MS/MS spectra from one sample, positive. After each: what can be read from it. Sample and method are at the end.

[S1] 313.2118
238.1796;100 = C14H24NO2+ (loss of C2H5NO2)
167.1427;82 = C11H19O+
83.0853;40 = C6H11+
273.0729;32
236.1640;20 = C14H22NO2+ (loss of C2H7NO2)
194.1535;19 = C12H20NO+
95.0853;18 = C7H11+
313.2129;14 = C16H29N2O4+ precursor
149.1321;14 = C11H17+
69.0698;13 = C5H9+
111.0802;11 = C7H11O+
107.0853;11 = C8H11+
73.0647;10 = C4H9O+
109.1010;10 = C8H13+
97.0646;10 = C6H9O+
97.1010;9 = C7H13+
57.0700;9 = C4H9+
239.1829;9
81.0697;8 = C6H9+
294.2137;8
121.1010;8 = C9H13+
152.1431;8 = C10H18N+
123.1166;7 = C9H15+
71.0855;7 = C5H11+
153.0543;5 = C8H9O3+
55.0544;5 = C4H7+
168.1460;5
135.1164;5 = C10H15+
The ion is C16H29N2O4+. Likely class: Carboxylic acids and derivatives. Estimated probability 0.97. RT 4.9 min.

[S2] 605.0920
231.0284;100 = C12H7O5+
273.0389;40 = C14H9O6+
243.0283;23 = C13H7O5+
215.0334;22 = C12H7O4+
255.0282;14
513.0439;13
374.0623;12 = C18H14O9+•
429.0591;12 = C24H13O8+
360.0467;12 = C17H12O9+•
259.0596;11 = C14H11O5+
457.0545;11 = C25H13O9+
517.0753;9 = C27H17O11+ (loss of C3H4O3)
274.0453;8
232.0316;7
303.0485;7 = C15H11O7+
271.0233;6
485.0491;5
216.0401;5
261.0389;4 = C13H9O6+
244.0345;4
319.0707;4
563.0809;4
187.0385;3
247.0599;3
287.0182;3
256.0347;3
545.0697;3
228.0413;2
Likely formula C30H20O14 ([M+H]+, ion C30H21O14+). Likely class: Naphthopyrans. Estimated probability 0.98. RT 4.8 min.

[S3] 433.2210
433.2208;100 = C24H33O7+ precursor
153.0543;72 = C8H9O3+
257.1530;36 = C17H21O2+
203.1426;15 = C14H19O+
171.0800;11 = C12H11O+
373.2000;11 = C22H29O5+ (loss of C2H4O2)
269.1167;10 = C17H17O3+
143.0853;10 = C11H11+
355.1895;8 = C22H27O4+ (loss of C2H6O3)
99.0439;8 = C5H7O2+
229.1581;6 = C16H21O+
239.1423;5 = C17H19O+
135.0802;5 = C9H11O+
119.0853;5 = C9H11+
99.0802;5 = C6H11O+
258.1562;4
257.1174;4 = C16H17O3+
141.0543;4 = C7H9O3+
313.1788;3 = C20H25O3+
185.1321;3 = C14H17+
169.1007;3 = C13H13+
154.0576;3
215.1423;3 = C15H19O+
255.1369;3
211.1474;3
337.1786;3
97.0647;3
275.1271;2
Likely formula C24H32O7 ([M+H]+, ion C24H33O7+). Estimated probability 0.94. RT 4.9 min.

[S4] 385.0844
105.0333;100 = C7H5O+
178.0495;41 = C9H8NO3+
132.0441;39 = C8H6NO+
353.0911;33
319.0704;24 = C18H11N2O4+ (loss of CH6OS)
160.0389;24 = C9H6NO2+
337.0811;15 = C18H13N2O5+ (loss of CH4S)
385.0851;13 = C19H17N2O5S+ precursor
354.0944;12
106.0366;10
150.0547;9 = C8H8NO2+
320.0770;9
367.0738;9 = C19H15N2O4S+ (loss of H2O)
309.0861;9 = C17H13N2O4+ (loss of C2H4OS)
357.0895;7 = C18H17N2O4S+ (loss of CO)
95.0489;7 = C6H7O+
291.0757;7 = C17H11N2O3+ (loss of C2H6O2S)
121.0282;6 = C7H5O2+
233.0553;4 = C11H9N2O4+
292.0833;4
123.0437;4 = C7H7O2+
338.0865;3
263.0809;3
310.0919;3
349.1417;2
179.0532;2
367.2622;2
331.1317;2
Likely formula C19H16N2O5S ([M+H]+, ion C19H17N2O5S+). Estimated probability 0.89. RT 4.9 min.

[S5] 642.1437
259.0595;100 = C14H11O5+
243.0284;63 = C13H7O5+
289.0336;54 = C14H9O7+
317.0647;29 = C16H13O7+
273.0390;27 = C14H9O6+
215.0335;26 = C12H7O4+
473.0862;25 = C26H17O9+
289.0698;24 = C15H13O6+
231.0284;23 = C12H7O5+
303.0487;22 = C15H11O7+
247.0595;19 = C13H11O5+
287.0543;17 = C15H11O6+
274.0464;16 = C14H10O6+•
245.0439;15 = C13H9O5+
244.0346;14
275.0542;13 = C14H11O6+
271.0234;12
497.0485;11
529.0759;10 = C28H17O11+
557.0700;9 = C29H17O12+ (loss of CH11NO3)
501.0804;9 = C27H17O10+
260.0625;8
335.0751;7 = C16H15O8+
469.0532;7
285.0380;5 = C15H9O6+
589.0960;5 = C30H21O13+ (loss of 2 H2O + NH3)
261.0385;5 = C13H9O6+
313.0332;4 = C16H9O7+
Likely formula C30H24O15 ([M+NH4]+, ion C30H28NO15+). Likely class: Naphthopyrans. Estimated probability 0.99. RT 4.8 min.

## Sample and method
Species named by the depositors: Alternaria
Acquired on: Q Exactive
Time: 3 weeks
Material: fungal culture extract
Method: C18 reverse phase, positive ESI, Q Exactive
Extract: ethyl acetate
Data set: Chemical and Genetic Fungal Diversity
MassIVE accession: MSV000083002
